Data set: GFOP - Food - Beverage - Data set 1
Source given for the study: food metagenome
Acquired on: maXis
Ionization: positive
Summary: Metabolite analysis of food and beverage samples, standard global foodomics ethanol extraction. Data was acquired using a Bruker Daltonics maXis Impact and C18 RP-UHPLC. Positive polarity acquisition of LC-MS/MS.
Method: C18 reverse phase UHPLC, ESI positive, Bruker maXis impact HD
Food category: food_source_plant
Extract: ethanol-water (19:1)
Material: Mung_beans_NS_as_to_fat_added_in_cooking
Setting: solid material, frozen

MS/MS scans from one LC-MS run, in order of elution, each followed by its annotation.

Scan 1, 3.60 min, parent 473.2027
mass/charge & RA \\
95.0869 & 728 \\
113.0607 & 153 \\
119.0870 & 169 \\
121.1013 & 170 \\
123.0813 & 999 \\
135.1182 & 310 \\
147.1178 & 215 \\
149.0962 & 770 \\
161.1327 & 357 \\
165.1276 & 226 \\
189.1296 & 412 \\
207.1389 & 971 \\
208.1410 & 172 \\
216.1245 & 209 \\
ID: Likely formula C22H32O11 ([M+H]+, ion C22H33O11+). (p = 0.91).
Peaks:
207.1389 C13H19O2+
165.1276 C11H17O+
161.1327 C12H17+
149.0962 C10H13O+
147.1178 C11H15+
135.1182 C10H15+
123.0813 C8H11O+
121.1013 C9H13+
119.0870 C9H11+
113.0607 C6H9O2+
95.0869 C7H11+

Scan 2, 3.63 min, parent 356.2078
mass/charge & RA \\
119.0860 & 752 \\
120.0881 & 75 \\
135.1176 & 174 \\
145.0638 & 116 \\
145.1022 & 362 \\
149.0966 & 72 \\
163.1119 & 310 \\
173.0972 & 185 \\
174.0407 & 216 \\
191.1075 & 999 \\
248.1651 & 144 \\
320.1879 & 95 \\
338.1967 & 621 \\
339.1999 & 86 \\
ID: The ion is C18H30NO6+. (p = 0.98).
Peaks:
338.1967 C18H28NO5+ loss of H2O
320.1879 C18H26NO4+ loss of 2 H2O
248.1651 C15H22NO2+
191.1075 C12H15O2+
174.0407 C6H8NO5+
173.0972 C12H13O+
163.1119 C11H15O+
149.0966 C10H13O+
145.1022 C11H13+
135.1176 C10H15+
119.0860 C9H11+

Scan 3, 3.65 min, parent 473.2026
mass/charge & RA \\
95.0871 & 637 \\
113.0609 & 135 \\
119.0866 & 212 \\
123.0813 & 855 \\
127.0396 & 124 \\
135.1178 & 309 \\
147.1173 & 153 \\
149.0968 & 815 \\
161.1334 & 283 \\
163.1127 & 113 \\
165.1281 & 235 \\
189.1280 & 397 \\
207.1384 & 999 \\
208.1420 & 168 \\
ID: The ion is C22H33O11+. (p = 0.99).
Peaks:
207.1384 C13H19O2+
189.1280 C13H17O+
165.1281 C11H17O+
163.1127 C11H15O+
161.1334 C12H17+
149.0968 C10H13O+
147.1173 C11H15+
135.1178 C10H15+
127.0396 C6H7O3+
123.0813 C8H11O+
119.0866 C9H11+
113.0609 C6H9O2+

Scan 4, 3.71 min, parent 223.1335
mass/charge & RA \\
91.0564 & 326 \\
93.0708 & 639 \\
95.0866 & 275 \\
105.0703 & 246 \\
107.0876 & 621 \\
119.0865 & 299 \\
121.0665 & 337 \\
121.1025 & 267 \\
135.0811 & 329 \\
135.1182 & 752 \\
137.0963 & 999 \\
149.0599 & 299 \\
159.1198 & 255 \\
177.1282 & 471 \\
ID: Likely formula C13H18O3 ([M+H]+, ion C13H19O3+). (p = 0.93).
Peaks:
177.1282 C12H17O+ loss of CH2O2
149.0599 C9H9O2+ loss of C4H10O
137.0963 C9H13O+ loss of C4H6O2
135.1182 C10H15+ loss of C3H4O3
135.0811 C9H11O+ loss of C4H8O2
121.1025 C9H13+
119.0865 C9H11+
105.0703 C8H9+
95.0866 C7H11+
93.0708 C7H9+

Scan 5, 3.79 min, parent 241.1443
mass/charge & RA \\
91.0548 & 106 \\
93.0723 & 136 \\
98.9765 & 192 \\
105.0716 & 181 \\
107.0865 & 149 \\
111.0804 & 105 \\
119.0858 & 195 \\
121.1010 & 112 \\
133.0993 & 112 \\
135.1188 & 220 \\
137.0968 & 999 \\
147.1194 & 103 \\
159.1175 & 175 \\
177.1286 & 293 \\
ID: Likely formula C13H20O4 ([M+H]+, ion C13H21O4+). (p = 0.94).
Peaks:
177.1286 C12H17O+ loss of CH2O2 + H2O
159.1175 C12H15+ loss of CH6O4
137.0968 C9H13O+
121.1010 C9H13+
119.0858 C9H11+
111.0804 C7H11O+
107.0865 C8H11+
91.0548 C7H7+

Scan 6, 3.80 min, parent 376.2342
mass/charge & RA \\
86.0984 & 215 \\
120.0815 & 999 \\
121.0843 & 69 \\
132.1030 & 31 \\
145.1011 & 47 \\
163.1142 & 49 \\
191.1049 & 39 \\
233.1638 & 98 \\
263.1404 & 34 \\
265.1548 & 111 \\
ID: Unassigned.

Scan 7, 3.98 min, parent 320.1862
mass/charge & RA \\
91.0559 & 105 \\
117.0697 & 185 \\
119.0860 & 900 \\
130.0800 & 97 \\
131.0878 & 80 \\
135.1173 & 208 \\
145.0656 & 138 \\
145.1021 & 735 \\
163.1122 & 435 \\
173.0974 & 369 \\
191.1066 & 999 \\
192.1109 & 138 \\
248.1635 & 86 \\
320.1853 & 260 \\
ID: The ion is C18H26NO4+. (p = 0.99).
Peaks:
320.1853 C18H26NO4+ (precursor)
191.1066 C12H15O2+
173.0974 C12H13O+
163.1122 C11H15O+
145.1021 C11H13+
145.0656 C10H9O+
135.1173 C10H15+
119.0860 C9H11+
117.0697 C9H9+

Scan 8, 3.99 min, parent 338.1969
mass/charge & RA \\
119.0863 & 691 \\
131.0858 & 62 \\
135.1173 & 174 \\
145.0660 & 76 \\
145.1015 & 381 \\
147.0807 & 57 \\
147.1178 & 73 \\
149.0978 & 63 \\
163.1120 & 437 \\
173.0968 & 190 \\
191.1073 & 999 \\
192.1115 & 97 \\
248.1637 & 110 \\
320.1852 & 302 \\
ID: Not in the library, but it fragments like a known compound (CCC1CC2C(=O)CCC2C(C(=O)N=C(C(=O)O)C(C)CC)C1) offset by +15.9949 = +O. Likely C18H27NO5, observed as [M+H]+. The link is tentative.
Peaks:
320.1852 C18H26NO4+ loss of H2O
191.1073 C12H15O2+
173.0968 C12H13O+
163.1120 C11H15O+
147.1178 C11H15+
145.1015 C11H13+
135.1173 C10H15+
119.0863 C9H11+

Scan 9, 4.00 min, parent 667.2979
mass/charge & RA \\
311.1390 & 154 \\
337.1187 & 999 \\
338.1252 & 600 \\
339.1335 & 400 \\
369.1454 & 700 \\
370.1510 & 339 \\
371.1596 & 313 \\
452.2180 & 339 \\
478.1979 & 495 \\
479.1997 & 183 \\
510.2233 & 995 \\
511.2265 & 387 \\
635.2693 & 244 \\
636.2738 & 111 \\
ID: Likely formula C34H42N4O10 ([M+H]+, ion C34H43N4O10+). (p = 0.95).
Structure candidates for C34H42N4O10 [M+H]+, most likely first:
COC(=O)C1C(=O)c2c([nH]c(CC3NC(=O)C(C)=C3CCO)c2C)C1c1[nH]c(CC2NC(=O)C(C(O)CO)=C2C)c(C)c1CCC(=O)O (in silico): 0.16
none of these: 0.84
Peaks:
478.1979 C26H28N3O6+
369.1454 C20H21N2O5+
338.1252 C16H20NO7+
337.1187 C19H17N2O4+
311.1390 C18H19N2O3+

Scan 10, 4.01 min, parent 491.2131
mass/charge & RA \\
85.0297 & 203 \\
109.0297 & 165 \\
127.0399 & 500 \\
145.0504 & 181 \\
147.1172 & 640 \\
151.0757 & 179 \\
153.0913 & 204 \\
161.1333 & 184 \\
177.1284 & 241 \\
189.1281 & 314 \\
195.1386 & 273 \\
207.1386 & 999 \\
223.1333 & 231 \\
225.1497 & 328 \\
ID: The ion is C22H35O12+. (p = 0.97).
Peaks:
225.1497 C13H21O3+
223.1333 C13H19O3+
207.1386 C13H19O2+
195.1386 C12H19O2+
189.1281 C13H17O+
177.1284 C12H17O+
161.1333 C12H17+
153.0913 C9H13O2+
151.0757 C9H11O2+
147.1172 C11H15+
145.0504 C6H9O4+
127.0399 C6H7O3+
109.0297 C6H5O2+
85.0297 C4H5O2+

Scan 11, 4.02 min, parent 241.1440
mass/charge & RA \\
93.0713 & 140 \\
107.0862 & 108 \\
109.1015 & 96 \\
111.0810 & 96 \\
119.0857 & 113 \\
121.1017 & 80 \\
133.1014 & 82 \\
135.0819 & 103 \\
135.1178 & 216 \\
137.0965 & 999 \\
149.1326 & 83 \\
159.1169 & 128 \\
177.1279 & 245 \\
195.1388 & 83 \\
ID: Likely formula C13H20O4 ([M+H]+, ion C13H21O4+). (p = 0.95).
Peaks:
195.1388 C12H19O2+ loss of CH2O2
177.1279 C12H17O+ loss of CH2O2 + H2O
159.1169 C12H15+ loss of CH6O4
149.1326 C11H17+ loss of C2H4O4
137.0965 C9H13O+
135.1178 C10H15+
135.0819 C9H11O+
133.1014 C10H13+
121.1017 C9H13+
119.0857 C9H11+
111.0810 C7H11O+
109.1015 C8H13+
107.0862 C8H11+
93.0713 C7H9+

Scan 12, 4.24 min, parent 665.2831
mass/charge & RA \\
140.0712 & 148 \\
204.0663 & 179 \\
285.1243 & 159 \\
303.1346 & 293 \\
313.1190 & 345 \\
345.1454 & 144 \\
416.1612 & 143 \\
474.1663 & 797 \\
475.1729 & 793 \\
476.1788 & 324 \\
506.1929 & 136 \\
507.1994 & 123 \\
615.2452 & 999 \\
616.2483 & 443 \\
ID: Likely formula C34H40N4O10 ([M+H]+, ion C34H41N4O10+). Class: Tetrapyrroles and derivatives. (p = 0.93).
Peaks:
615.2452 C33H35N4O8+ loss of CH6O2
507.1994 C24H31N2O10+
506.1929 C27H28N3O7+
475.1729 C23H27N2O9+
474.1663 C26H24N3O6+
416.1612 C24H22N3O4+
345.1454 C18H21N2O5+
313.1190 C17H17N2O4+
303.1346 C16H19N2O4+
285.1243 C16H17N2O3+
204.0663 C11H10NO3+
140.0712 C7H10NO2+

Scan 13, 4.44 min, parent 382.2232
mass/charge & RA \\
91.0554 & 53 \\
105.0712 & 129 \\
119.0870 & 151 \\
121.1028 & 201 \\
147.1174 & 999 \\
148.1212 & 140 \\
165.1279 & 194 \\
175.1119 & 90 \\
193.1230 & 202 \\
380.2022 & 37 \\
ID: The ion is C20H32NO6+. (p = 0.99).
Peaks:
193.1230 C12H17O2+
175.1119 C12H15O+
165.1279 C11H17O+
147.1174 C11H15+
119.0870 C9H11+
105.0712 C8H9+
91.0554 C7H7+

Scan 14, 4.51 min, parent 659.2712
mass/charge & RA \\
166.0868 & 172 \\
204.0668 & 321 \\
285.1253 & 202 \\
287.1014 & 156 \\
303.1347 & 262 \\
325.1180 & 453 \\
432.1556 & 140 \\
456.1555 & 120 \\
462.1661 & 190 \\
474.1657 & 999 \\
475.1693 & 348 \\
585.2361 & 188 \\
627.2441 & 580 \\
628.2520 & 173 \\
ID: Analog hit: Ep-PxB-6 | C=CC1=C(C)C(=Cc2[nH]c(C3c4[nH]c(Cc5[nH]c(C=O)c(C)c5CCO)c(C)c4C(=O)C3C(=O)OC)c(CCC(=O)O)c2C)NC1=O | [M+H]+ | delta +15.9949 | +O. Ion C35H39N4O9+, neutral C35H38N4O9. The scaffold is a hypothesis.
Peaks:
627.2441 C34H35N4O8+ loss of CH4O
585.2361 C32H33N4O7+ loss of C3H6O2
462.1661 C25H24N3O6+
456.1555 C26H22N3O5+
432.1556 C24H22N3O5+
325.1180 C18H17N2O4+
303.1347 C16H19N2O4+
285.1253 C16H17N2O3+
204.0668 C11H10NO3+
166.0868 C9H12NO2+

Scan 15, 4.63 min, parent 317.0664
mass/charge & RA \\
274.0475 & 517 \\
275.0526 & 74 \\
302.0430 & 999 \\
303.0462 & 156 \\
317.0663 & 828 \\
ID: The ion is C16H13O7+. (p = 1.00).
Peaks:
317.0663 C16H13O7+ (precursor)
302.0430 C15H10O7+•
274.0475 C14H10O6+•

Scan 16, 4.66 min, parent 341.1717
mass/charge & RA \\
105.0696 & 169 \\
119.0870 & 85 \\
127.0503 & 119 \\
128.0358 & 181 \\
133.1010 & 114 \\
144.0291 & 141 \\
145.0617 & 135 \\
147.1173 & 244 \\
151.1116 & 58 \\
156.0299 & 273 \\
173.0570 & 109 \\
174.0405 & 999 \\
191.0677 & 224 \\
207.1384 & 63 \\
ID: The ion is C16H25N2O6+. Class: Carboxylic acids and derivatives. (p = 0.97).
Peaks:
207.1384 C13H19O2+
191.0677 C6H11N2O5+
174.0405 C6H8NO5+
173.0570 C6H9N2O4+
156.0299 C6H6NO4+
151.1116 C10H15O+
147.1173 C11H15+
145.0617 C5H9N2O3+
144.0291 C5H6NO4+
133.1010 C10H13+
127.0503 C5H7N2O2+
119.0870 C9H11+
105.0696 C8H9+

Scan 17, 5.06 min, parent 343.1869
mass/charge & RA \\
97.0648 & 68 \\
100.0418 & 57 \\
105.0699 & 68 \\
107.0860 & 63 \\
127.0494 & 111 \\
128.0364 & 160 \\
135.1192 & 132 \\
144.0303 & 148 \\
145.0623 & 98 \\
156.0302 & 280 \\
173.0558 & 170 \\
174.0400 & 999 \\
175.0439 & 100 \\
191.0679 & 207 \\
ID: Likely formula C16H26N2O6 ([M+H]+, ion C16H27N2O6+). (p = 0.74).
Peaks:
191.0679 C6H11N2O5+
174.0400 C6H8NO5+
173.0558 C6H9N2O4+
156.0302 C6H6NO4+
145.0623 C5H9N2O3+
144.0303 C5H6NO4+
107.0860 C8H11+
105.0699 C8H9+
97.0648 C6H9O+

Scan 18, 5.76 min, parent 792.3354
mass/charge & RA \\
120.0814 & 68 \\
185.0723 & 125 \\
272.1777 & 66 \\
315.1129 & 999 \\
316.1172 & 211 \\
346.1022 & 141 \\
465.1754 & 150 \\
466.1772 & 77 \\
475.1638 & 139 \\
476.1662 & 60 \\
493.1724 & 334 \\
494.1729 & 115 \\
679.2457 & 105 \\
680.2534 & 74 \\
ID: Unknown.

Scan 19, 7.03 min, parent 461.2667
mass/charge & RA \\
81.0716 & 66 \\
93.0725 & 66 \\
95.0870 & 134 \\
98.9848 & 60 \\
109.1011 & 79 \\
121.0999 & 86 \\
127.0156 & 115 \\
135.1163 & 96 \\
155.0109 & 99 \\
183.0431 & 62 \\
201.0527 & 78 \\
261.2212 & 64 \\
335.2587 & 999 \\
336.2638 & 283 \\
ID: Likely formula C23H41O7P ([M+H]+, ion C23H42O7P+). (p = 1.00).
Structure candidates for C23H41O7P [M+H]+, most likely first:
CCC=CCC=CCC=CCCCCCCCC(=O)OCC(O)COP(=O)(O)OCC: 0.44
CCC=CCC=CCC=CCCCCCCCC(=O)OC(CO)COP(=O)(O)OCC (in silico): 0.04
none of these: 0.52
Peaks:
335.2587 C21H35O3+
261.2212 C18H29O+
201.0527 C5H14O6P+
183.0431 C5H12O5P+
155.0109 C3H8O5P+
127.0156 C2H8O4P+
109.1011 C8H13+
98.9848 H4O4P+

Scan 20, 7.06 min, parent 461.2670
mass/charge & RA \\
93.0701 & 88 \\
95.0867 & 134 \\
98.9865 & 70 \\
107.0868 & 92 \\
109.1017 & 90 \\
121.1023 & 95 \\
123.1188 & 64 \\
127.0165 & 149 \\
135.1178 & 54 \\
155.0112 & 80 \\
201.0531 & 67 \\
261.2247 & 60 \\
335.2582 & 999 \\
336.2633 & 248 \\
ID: Likely formula C23H41O7P ([M+H]+, ion C23H42O7P+). Class: Glycerophospholipids. (p = 0.99).
Structure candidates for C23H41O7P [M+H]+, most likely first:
CCC=CCC=CCC=CCCCCCCCC(=O)OCC(O)COP(=O)(O)OCC: 0.44
CCC=CCC=CCC=CCCCCCCCC(=O)OC(CO)COP(=O)(O)OCC (in silico): 0.04
none of these: 0.52
Peaks:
335.2582 C21H35O3+
201.0531 C5H14O6P+
155.0112 C3H8O5P+
135.1178 C10H15+
127.0165 C2H8O4P+
121.1023 C9H13+
109.1017 C8H13+
107.0868 C8H11+
95.0867 C7H11+
93.0701 C7H9+

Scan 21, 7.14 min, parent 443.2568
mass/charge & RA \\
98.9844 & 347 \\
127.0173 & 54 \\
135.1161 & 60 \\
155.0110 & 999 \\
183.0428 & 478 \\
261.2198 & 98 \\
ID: The ion is C23H40O6P+. Another ion of the same compound would help confirm this. (p = 0.97).
Peaks:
183.0428 C5H12O5P+
155.0110 C3H8O5P+
98.9844 H4O4P+

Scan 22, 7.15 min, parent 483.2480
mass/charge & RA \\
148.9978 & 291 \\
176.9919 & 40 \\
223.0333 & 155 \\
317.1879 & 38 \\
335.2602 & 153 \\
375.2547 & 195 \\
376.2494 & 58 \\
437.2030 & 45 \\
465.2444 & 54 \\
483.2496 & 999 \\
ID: Likely formula C23H41O7P ([M+Na]+, ion C23H41NaO7P+). Class: Glycerophospholipids. (p = 0.94).
Structure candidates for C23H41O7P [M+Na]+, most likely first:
CCC=CCC=CCC=CCCCCCCCC(=O)OCC(O)COP(=O)(O)OCC: 0.49
none of these: 0.51
Peaks:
483.2496 C23H41NaO7P+ (precursor)
375.2547 C23H35O4+
335.2602 C21H35O3+
148.9978 C2H7NaO4P+

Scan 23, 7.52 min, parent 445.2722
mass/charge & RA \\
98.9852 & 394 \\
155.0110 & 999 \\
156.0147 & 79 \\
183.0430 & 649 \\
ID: The ion is C23H42O6P+. Another ion of the same compound would help confirm this. (p = 0.96).
Peaks:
183.0430 C5H12O5P+
155.0110 C3H8O5P+
98.9852 H4O4P+

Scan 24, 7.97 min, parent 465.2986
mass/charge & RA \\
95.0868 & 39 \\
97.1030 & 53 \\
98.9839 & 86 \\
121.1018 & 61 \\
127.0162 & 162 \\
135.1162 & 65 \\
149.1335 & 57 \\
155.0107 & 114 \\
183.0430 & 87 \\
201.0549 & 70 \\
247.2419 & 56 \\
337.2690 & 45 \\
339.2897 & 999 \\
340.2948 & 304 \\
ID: Likely formula C23H45O7P ([M+H]+, ion C23H46O7P+). Class: Glycerophospholipids. (p = 0.98).
Structure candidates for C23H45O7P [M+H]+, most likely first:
CCCCCCCCC=CCCCCCCCC(=O)OCC(O)COP(=O)(O)OCC: 0.48
CCCCCCCCC=CCCCCCCCC(=O)OCC(O)COP(=O)(OC)OC: 0.19
none of these: 0.33
Peaks:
339.2897 C21H39O3+
247.2419 C18H31+
183.0430 C5H12O5P+
155.0107 C3H8O5P+
149.1335 C11H17+
127.0162 C2H8O4P+
121.1018 C9H13+
98.9839 H4O4P+

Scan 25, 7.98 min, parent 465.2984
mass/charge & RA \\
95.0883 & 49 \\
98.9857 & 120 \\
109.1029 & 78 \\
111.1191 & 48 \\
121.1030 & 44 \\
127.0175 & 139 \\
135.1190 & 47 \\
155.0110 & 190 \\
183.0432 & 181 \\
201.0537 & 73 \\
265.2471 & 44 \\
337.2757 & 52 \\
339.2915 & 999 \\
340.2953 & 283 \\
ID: Likely formula C23H45O7P ([M+H]+, ion C23H46O7P+). Class: Glycerophospholipids. (p = 0.98).
Structure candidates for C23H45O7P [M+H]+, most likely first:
CCCCCCCCC=CCCCCCCCC(=O)OCC(O)COP(=O)(O)OCC: 0.48
CCCCCCCCC=CCCCCCCCC(=O)OCC(O)COP(=O)(OC)OC: 0.19
none of these: 0.33
Peaks:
339.2915 C21H39O3+
337.2757 C21H37O3+
201.0537 C5H14O6P+
183.0432 C5H12O5P+
155.0110 C3H8O5P+

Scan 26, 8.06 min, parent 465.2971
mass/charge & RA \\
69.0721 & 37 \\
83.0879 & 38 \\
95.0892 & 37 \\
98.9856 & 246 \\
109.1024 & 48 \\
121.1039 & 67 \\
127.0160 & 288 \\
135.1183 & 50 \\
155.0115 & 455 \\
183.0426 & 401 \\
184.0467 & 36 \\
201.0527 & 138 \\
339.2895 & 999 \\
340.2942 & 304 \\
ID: Likely formula C23H45O7P ([M+H]+, ion C23H46O7P+). Class: Glycerophospholipids. (p = 0.97).
Structure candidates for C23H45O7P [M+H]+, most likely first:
CCCCCCCCC=CCCCCCCCC(=O)OCC(O)COP(=O)(O)OCC: 0.48
CCCCCCCCC=CCCCCCCCC(=O)OCC(O)COP(=O)(OC)OC: 0.19
none of these: 0.33
Peaks:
339.2895 C21H39O3+
201.0527 C5H14O6P+
183.0426 C5H12O5P+
155.0115 C3H8O5P+
135.1183 C10H15+
127.0160 C2H8O4P+
109.1024 C8H13+
98.9856 H4O4P+

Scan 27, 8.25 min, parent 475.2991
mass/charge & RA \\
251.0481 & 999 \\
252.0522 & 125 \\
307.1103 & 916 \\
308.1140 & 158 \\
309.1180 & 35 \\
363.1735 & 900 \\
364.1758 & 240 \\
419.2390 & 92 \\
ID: Likely formula C28H43O4P ([M+H]+, ion C28H44O4P+). Class: Organic phosphoric acids and derivatives. (p = 0.90).
Structure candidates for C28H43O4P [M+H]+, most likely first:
bis(2,4-ditert-butylphenyl) hydrogen phosphate, CC(C)(C)c1ccc(OP(=O)(O)Oc2ccc(C(C)(C)C)cc2C(C)(C)C)c(C(C)(C)C)c1: 0.30
bis(2,6-ditert-butylphenyl) hydrogen phosphate, CC(C)(C)c1cccc(C(C)(C)C)c1OP(=O)(O)Oc1c(C(C)(C)C)cccc1C(C)(C)C: 0.07
CC(C)(C)CC(C)(C)c1ccc(OP(=O)(O)Oc2ccc(C(C)(C)CC(C)(C)C)cc2)cc1: 0.04
bis(3,5-ditert-butylphenyl) hydrogen phosphate, CC(C)(C)c1cc(OP(=O)(O)Oc2cc(C(C)(C)C)cc(C(C)(C)C)c2)cc(C(C)(C)C)c1: 0.03
none of these: 0.56
Peaks:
419.2390 C24H36O4P+ loss of C4H8
363.1735 C20H28O4P+
307.1103 C16H20O4P+
251.0481 C12H12O4P+

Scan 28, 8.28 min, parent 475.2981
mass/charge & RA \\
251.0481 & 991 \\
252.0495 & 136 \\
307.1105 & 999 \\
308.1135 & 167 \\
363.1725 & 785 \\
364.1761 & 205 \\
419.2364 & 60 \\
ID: Likely formula C28H43O4P ([M+H]+, ion C28H44O4P+). Class: Organic phosphoric acids and derivatives. (p = 0.90).
Structure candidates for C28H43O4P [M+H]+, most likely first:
bis(2,4-ditert-butylphenyl) hydrogen phosphate, CC(C)(C)c1ccc(OP(=O)(O)Oc2ccc(C(C)(C)C)cc2C(C)(C)C)c(C(C)(C)C)c1: 0.30
bis(2,6-ditert-butylphenyl) hydrogen phosphate, CC(C)(C)c1cccc(C(C)(C)C)c1OP(=O)(O)Oc1c(C(C)(C)C)cccc1C(C)(C)C: 0.07
CC(C)(C)CC(C)(C)c1ccc(OP(=O)(O)Oc2ccc(C(C)(C)CC(C)(C)C)cc2)cc1: 0.04
bis(3,5-ditert-butylphenyl) hydrogen phosphate, CC(C)(C)c1cc(OP(=O)(O)Oc2cc(C(C)(C)C)cc(C(C)(C)C)c2)cc(C(C)(C)C)c1: 0.03
none of these: 0.56
Peaks:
419.2364 C24H36O4P+ loss of C4H8
363.1725 C20H28O4P+
307.1105 C16H20O4P+
251.0481 C12H12O4P+
